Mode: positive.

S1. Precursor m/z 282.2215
# big peaks (> 50 %)
282.222 [precursor]
# mid-size peaks (15–50 %)
134.098 [C9H12N+]
# small peaks (≤ 15 %)
87.929,90.948,268.927
Interpretation: C20H28N+; most likely C20H27N as [M+H]+. No structure assigned. (p = 0.90). RT 1.2 min.

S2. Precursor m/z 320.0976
# big peaks (> 50 %)
142.050 [C6H8NO3+]
# mid-size peaks (15–50 %)
100.040 [C4H6NO2+],114.056 [C5H8NO2+],124.040 [C6H6NO2+]
# small peaks (≤ 15 %)
86.061,96.045 [C5H6NO+],143.054,150.056,152.072,160.061 [C6H10NO4+],166.088,168.067 [C8H10NO3+],178.051,180.067 [C9H10NO3+],186.078,220.062,222.078,224.057
Interpretation: Ion formula C12H18NO9+; adduct and structure open. (p = 0.99). RT 1.8 min.

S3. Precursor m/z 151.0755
# big peaks (> 50 %)
105.070 [C8H9+ loss of CH2O2]
# mid-size peaks (15–50 %)
90.948,103.055 [C8H7+ loss of CH4O2],104.964
# small peaks (≤ 15 %)
54.920,57.969,65.898,79.055 [C6H7+ loss of C3H4O2],83.932,95.050 [C6H7O+ loss of C3H4O],95.086 [C7H11+ loss of C2O2],104.961,133.066 [C9H9O+ loss of H2O]
Interpretation: C9H11O2+; most likely C9H10O2 as [M+H]+. No structure assigned. (p = 0.95). RT 2.3 min.
Candidates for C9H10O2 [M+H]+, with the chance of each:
Hydratropic acid, CC(C(=O)O)c1ccccc1: 22%
1-Phenylethyl formate, CC(OC=O)c1ccccc1: 4%
3,5-dimethylbenzoic acid, Cc1cc(C)cc(C(=O)O)c1: 3%
Phenylacetylcarbinol, CC(=O)C(O)c1ccccc1: 3%
something else: 68%

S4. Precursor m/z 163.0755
# big peaks (> 50 %)
115.054 [C9H7+ loss of CH4O2],117.070 [C9H9+ loss of CH2O2]
# mid-size peaks (15–50 %)
91.055 [C7H7+ loss of C3H4O2],145.065 [C10H9O+ loss of H2O]
# small peaks (≤ 15 %)
83.982,84.960,88.953,90.948,91.058,116.063,116.973,118.074,118.968,127.055,129.075,154.917,155.061,163.076 [precursor]
Interpretation: Ion formula C10H11O2+; adduct and structure open. (p = 1.00). RT 2.4 min.

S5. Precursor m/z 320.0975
# big peaks (> 50 %)
142.050 [C6H8NO3+]
# mid-size peaks (15–50 %)
96.045 [C5H6NO+],100.040 [C4H6NO2+],124.040 [C6H6NO2+],160.061 [C6H10NO4+]
# small peaks (≤ 15 %)
86.061,114.056 [C5H8NO2+],143.054,150.055,166.088 [C9H12NO2+],168.067 [C8H10NO3+],186.077 [C8H12NO4+],210.077,214.072,220.061,221.046,222.078,266.068
Interpretation: Ion formula C12H18NO9+; adduct and structure open. (p = 0.99). RT 2.8 min.

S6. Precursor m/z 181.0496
# big peaks (> 50 %)
111.044 [C6H7O2+ loss of C3H2O2],149.024 [C8H5O3+ loss of CH4O]
# mid-size peaks (15–50 %)
121.029 [C7H5O2+ loss of C2H4O2],125.060 [C7H9O2+ loss of C2O2]
# small peaks (≤ 15 %)
82.042,97.065 [C6H9O+ loss of C3O3],105.034 [C7H5O+ loss of C2H4O3],110.036,112.048,138.031,139.039,150.028,153.055 [C8H9O3+ loss of CO],165.018
Interpretation: Ion formula C9H9O4+; adduct and structure open. (p = 0.99). RT 3.9 min.

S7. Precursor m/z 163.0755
# big peaks (> 50 %)
115.054 [C9H7+ loss of CH4O2],117.070 [C9H9+ loss of CH2O2]
# mid-size peaks (15–50 %)
91.055 [C7H7+ loss of C3H4O2],145.065 [C10H9O+ loss of H2O]
# small peaks (≤ 15 %)
84.960,88.953,90.948,91.058,91.956,108.959,116.063,120.982,145.008,155.061
Interpretation: Ion formula C10H11O2+; adduct and structure open. (p = 1.00). RT 4.1 min.

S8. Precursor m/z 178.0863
# big peaks (> 50 %)
178.086 [precursor]
# small peaks (≤ 15 %)
91.055 [C7H7+ loss of C3H5NO2],118.968,135.045 [C8H7O2+ loss of C2H5N],163.064 [C9H9NO2+•]
Interpretation: C10H12NO2+; most likely C10H11NO2 as [M+H]+. No structure assigned. (p = 0.92). RT 4.3 min.
Candidates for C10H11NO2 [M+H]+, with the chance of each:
6-methoxy-3,4-dihydroisoquinolin-7-ol, COc1cc2c(cc1O)C=NCC2: 10%
something else: 90%

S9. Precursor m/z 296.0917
# big peaks (> 50 %)
123.044 [C7H7O2+],174.055 [C10H8NO2+]
# small peaks (≤ 15 %)
66.924,86.000,88.076,123.126,134.873,269.042,283.032
Interpretation: Ion formula C17H14NO4+; adduct and structure open. (p = 0.90). RT 4.7 min.
Candidates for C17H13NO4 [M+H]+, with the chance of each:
4-[2-(1,3-dioxoisoindol-2-yl)ethoxy]benzaldehyde, O=Cc1ccc(OCCN2C(=O)c3ccccc3C2=O)cc1: 26%
O=C(c1ccc(O)cc1)C1NC=Cc2cc3c(cc21)OCO3 (in silico): 4%
something else: 70%

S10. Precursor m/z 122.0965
# big peaks (> 50 %)
105.070 [C8H9+ loss of NH3]
# mid-size peaks (15–50 %)
84.960,95.049,103.054
# small peaks (≤ 15 %)
74.960,74.977,77.039 [C6H5+ phenyl],79.055 [C6H7+ loss of C2H5N],84.957,91.055,102.971,103.908,105.046
Interpretation: Putatively Phenethylamine (C8H11N, [M+H]+): NCCc1ccccc1. RT 4.7 min.

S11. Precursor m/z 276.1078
# big peaks (> 50 %)
98.060 [C5H8NO+],144.066 [C6H10NO3+]
# mid-size peaks (15–50 %)
116.071 [C5H10NO2+],152.071 [C8H10NO2+],166.086 [C9H12NO2+],194.081 [C10H12NO3+ loss of CH6O4]
# small peaks (≤ 15 %)
87.044 [C4H7O2+],99.044,99.064,114.055,115.039 [C5H7O3+],124.076,145.069,162.076 [C6H12NO4+],184.097,195.085,212.092
Interpretation: Ion formula C11H18NO7+; adduct and structure open. (p = 1.00). RT 5.0 min.

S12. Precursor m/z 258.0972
# big peaks (> 50 %)
98.060 [C5H8NO+],152.071 [C8H10NO2+]
# mid-size peaks (15–50 %)
87.045 [C4H7O2+],144.066 [C6H10NO3+],166.086 [C9H12NO2+ loss of C2H4O4],194.081 [C10H12NO3+ loss of CH2O2 + H2O]
# small peaks (≤ 15 %)
60.904,68.018,94.091,99.045 [C5H7O2+],104.036,111.963,116.071 [C5H10NO2+],151.040 [C8H7O3+],193.051 [C10H9O4+ loss of CH7NO2]
Interpretation: C11H16NO6+; most likely C11H15NO6 as [M+H]+. No structure assigned. (p = 0.72). RT 5.0 min.

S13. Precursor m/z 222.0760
# big peaks (> 50 %)
134.060 [C8H8NO+ loss of C3H4O3],172.040 [C10H6NO2+ loss of CH6O2]
# mid-size peaks (15–50 %)
116.050 [C8H6N+]
# small peaks (≤ 15 %)
106.065 [C7H8N+],128.051,135.064,144.045 [C9H6NO+ loss of C2H6O3],146.061,162.055,173.044,204.067
Interpretation: C11H12NO4+; most likely C11H11NO4 as [M+H]+. No structure assigned. (p = 0.97). RT 7.1 min.

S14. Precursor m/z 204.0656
# big peaks (> 50 %)
190.050 [C10H8NO3+ loss of CH2]
# mid-size peaks (15–50 %)
116.050 [C8H6N+ loss of C3H4O3],172.040 [C10H6NO2+ loss of CH4O]
# small peaks (≤ 15 %)
84.960,128.050,144.045 [C9H6NO+ loss of C2H4O2],191.054
Interpretation: C11H10NO3+; most likely C11H9NO3 as [M+H]+. No structure assigned. (p = 0.99). RT 7.1 min.
Candidates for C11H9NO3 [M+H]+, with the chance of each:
methyl 4-oxo-1H-quinoline-3-carboxylate, COC(=O)c1c[nH]c2ccccc2c1=O: 17%
something else: 83%

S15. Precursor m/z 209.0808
# big peaks (> 50 %)
137.060 [C8H9O2+ loss of C3H4O2]
# mid-size peaks (15–50 %)
93.034 [C6H5O+],111.044 [C6H7O2+ loss of C5H6O2],125.060 [C7H9O2+ loss of C4H4O2],149.024 [C8H5O3+ loss of C3H8O]
# small peaks (≤ 15 %)
103.056,110.037,122.037,153.055 [C8H9O3+ loss of C3H4O],173.045,175.968
Interpretation: Ion formula C11H13O4+; adduct and structure open. (p = 0.99). RT 7.2 min.

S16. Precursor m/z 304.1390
# big peaks (> 50 %)
87.045 [C4H7O2+],115.039 [C5H7O3+],194.081 [C10H12NO3+]
# mid-size peaks (15–50 %)
98.060 [C5H8NO+],115.076 [C6H11O2+],143.071 [C7H11O3+],144.066 [C6H10NO3+],152.071 [C8H10NO2+]
# small peaks (≤ 15 %)
88.048,114.056,116.071 [C5H10NO2+],133.050,162.077,166.086 [C9H12NO2+],212.093 [C10H14NO4+ loss of C3H8O3],280.158
Interpretation: Ion formula C13H22NO7+; adduct and structure open. (p = 1.00). RT 7.2 min.

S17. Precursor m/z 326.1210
# big peaks (> 50 %)
183.063 [C7H12NaO4+]
# mid-size peaks (15–50 %)
138.054 [C5H9NNaO2+],326.124 [precursor]
# small peaks (≤ 15 %)
125.945,131.846,166.048 [C6H9NNaO3+],176.817,184.059 [C6H11NNaO4+],320.235
Interpretation: C13H21NNaO7+; most likely C13H21NO7 as [M+Na]+. No structure assigned. Another ion of the same compound would help confirm this. (p = 0.93). RT 7.2 min.

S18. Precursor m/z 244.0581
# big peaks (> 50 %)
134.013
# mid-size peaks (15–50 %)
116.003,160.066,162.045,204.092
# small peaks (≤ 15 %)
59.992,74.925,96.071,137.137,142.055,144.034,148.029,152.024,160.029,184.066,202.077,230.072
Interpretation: C11H11NNaO4+; most likely C11H11NO4 as [M+Na]+. No structure assigned. Another ion of the same compound would help confirm this. (p = 0.91). RT 7.4 min.

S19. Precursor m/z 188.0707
# big peaks (> 50 %)
145.053 [C9H7NO+•],160.076 [C10H10NO+ loss of CO]
# mid-size peaks (15–50 %)
117.058 [C8H7N+•],130.065 [C9H8N+ loss of C2H2O2],144.045 [C9H6NO+ loss of C2H4O]
# small peaks (≤ 15 %)
128.050 [C9H6N+ loss of C2H4O2],129.058,132.081 [C9H10N+ loss of C2O2],146.061 [C9H8NO+ loss of C2H2O],156.045 [C10H6NO+ loss of CH4O],161.079,174.055 [C10H8NO2+ loss of CH2],188.071 [precursor]
Interpretation: Ion formula C11H10NO2+; adduct and structure open. (p = 0.99). RT 7.5 min.

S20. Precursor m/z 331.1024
# big peaks (> 50 %)
165.055 [C9H9O3+],179.034 [C9H7O4+],193.050 [C10H9O4+],211.060 [C10H11O5+],221.045 [C11H9O5+]
# mid-size peaks (15–50 %)
137.061 [C8H9O2+],151.040 [C8H7O3+],167.071 [C9H11O3+]
# small peaks (≤ 15 %)
52.993,87.045 [C4H7O2+],108.072,125.061 [C7H9O2+],143.071 [C7H11O3+],177.055 [C10H9O3+],239.082
Interpretation: C14H19O9+; most likely C14H18O9 as [M+H]+. No structure assigned. (p = 0.95). RT 7.5 min.
Candidates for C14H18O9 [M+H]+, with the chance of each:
COC(=O)CCC1(O)OC(=O)CC1=C(COC(C)=O)C(=O)OC (in silico): 7%
COC(=O)C1C2OC(C1C(=O)OC)C(C(=O)OC)C2C(=O)OC: 6%
something else: 87%

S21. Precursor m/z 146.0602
# big peaks (> 50 %)
128.050 [C9H6N+ loss of H2O],146.060 [precursor]
# small peaks (≤ 15 %)
84.960,91.055 [C7H7+ loss of C2HNO],95.050,101.039,118.065 [C8H8N+ loss of CO],119.050,129.046,129.054
Interpretation: Ion formula C9H8NO+; adduct and structure open. Likely class: Isoquinolines and derivatives. (p = 1.00). RT 7.6 min.

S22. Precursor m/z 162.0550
# big peaks (> 50 %)
162.055 [precursor]
# small peaks (≤ 15 %)
84.960,89.039 [C7H5+ loss of C2H3NO2],92.050 [C6H6N+ loss of C3H2O2],94.066,116.050 [C8H6N+ loss of CH2O2],120.045 [C7H6NO+ loss of C2H2O],134.061 [C8H8NO+ loss of CO],144.045 [C9H6NO+ loss of H2O]
Interpretation: Ion formula C9H8NO2+; adduct and structure open. (p = 1.00). RT 7.8 min.
Candidates, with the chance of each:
Cc1nc2ccccc2c(=O)o1 as [M+H]+: 8%
N-Acetylanthranilic acid, CC(=O)Nc1ccccc1C(=O)O as [M+H-H2O]+: 6%
something else: 86%

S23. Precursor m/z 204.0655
# big peaks (> 50 %)
128.050 [C9H6N+ loss of C2H4O3],145.053 [C9H7NO+•],160.076 [C10H10NO+ loss of CO2]
# mid-size peaks (15–50 %)
84.961,116.051 [C8H6N+ loss of C3H4O3],117.058 [C8H7N+•],120.982,144.046 [C9H6NO+ loss of C2H4O2],146.061 [C9H8NO+ loss of C2H2O2],172.041 [C10H6NO2+ loss of CH4O],190.050 [C10H8NO3+ loss of CH2]
# small peaks (≤ 15 %)
79.102,102.971,120.072,162.056 [C9H8NO2+ loss of C2H2O]
Interpretation: C11H10NO3+; most likely C11H9NO3 as [M+H]+. No structure assigned. (p = 0.97). RT 7.8 min.

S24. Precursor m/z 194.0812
# big peaks (> 50 %)
120.045 [C7H6NO+ loss of C3H6O2]
# small peaks (≤ 15 %)
84.960,92.047,92.050 [C6H6N+],94.066 [C6H8N+],102.963,107.050,135.044 [C8H7O2+ loss of C2H5NO]
Interpretation: Ion formula C10H12NO3+; adduct and structure open. Another ion of the same compound would help confirm this. (p = 0.95). RT 7.8 min.

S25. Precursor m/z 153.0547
# big peaks (> 50 %)
107.050 [C7H7O+ loss of CH2O2]
# mid-size peaks (15–50 %)
135.044 [C8H7O2+ loss of H2O]
# small peaks (≤ 15 %)
77.039,79.055,95.049,105.045,111.044 [C6H7O2+ loss of C2H2O],153.055 [precursor]
Interpretation: C8H9O3+; most likely C8H8O3 as [M+H]+. No structure assigned. (p = 0.86). RT 7.9 min.
Candidates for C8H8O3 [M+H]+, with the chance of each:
2,4'-dihydroxyacetophenone, O=C(CO)c1ccc(O)cc1: 13%
2',4'-dihydroxyacetophenone, CC(=O)c1ccc(O)cc1O: 4%
something else: 83%

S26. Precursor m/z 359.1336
# big peaks (> 50 %)
165.055 [C9H9O3+],179.034 [C9H7O4+],193.050 [C10H9O4+],221.045
# mid-size peaks (15–50 %)
87.044 [C4H7O2+],137.060 [C8H9O2+],151.039 [C8H7O3+],211.060 [C10H11O5+]
# small peaks (≤ 15 %)
109.066 [C7H9O+],115.040 [C5H7O3+],143.072 [C7H11O3+],147.045 [C9H7O2+],149.061 [C9H9O2+],167.072 [C9H11O3+],175.040 [C10H7O3+],177.055 [C10H9O3+],231.029,239.093
Interpretation: C16H23O9+; most likely C16H22O9 as [M+H]+. No structure assigned. (p = 0.91). RT 8.5 min.

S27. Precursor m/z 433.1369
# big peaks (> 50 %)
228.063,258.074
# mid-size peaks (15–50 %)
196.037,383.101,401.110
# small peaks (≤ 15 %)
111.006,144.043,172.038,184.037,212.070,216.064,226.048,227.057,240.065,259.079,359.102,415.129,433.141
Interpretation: Not annotated. RT 8.8 min.

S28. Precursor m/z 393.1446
# big peaks (> 50 %)
273.103 [C18H13N2O+]
# mid-size peaks (15–50 %)
333.127
# small peaks (≤ 15 %)
91.897,108.849,118.943,174.789,207.992,231.093 [C16H11N2+],232.929,245.108 [C17H13N2+],283.088 [C19H11N2O+],301.100,380.751
Interpretation: Ion formula C22H21N2O5+; adduct and structure open. Another ion of the same compound would help confirm this. (p = 0.92). RT 9.0 min.

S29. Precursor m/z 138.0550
# big peaks (> 50 %)
121.029 [C7H5O2+ loss of NH3]
# small peaks (≤ 15 %)
79.055,81.070,90.949,93.034 [C6H5O+ loss of CH3NO],93.071,95.050 [C6H7O+ loss of HNCO],95.086,104.964,108.959,111.045 [C6H7O2+ loss of HCN],122.975,138.056 [precursor]
Interpretation: Ion formula C7H8NO2+; adduct and structure open. (p = 1.00). RT 9.0 min.

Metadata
MS platform: Thermo Fusion
Run type: standard
Material: metabolite standards
Data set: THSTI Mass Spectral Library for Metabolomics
Tags: metabolomics, standards
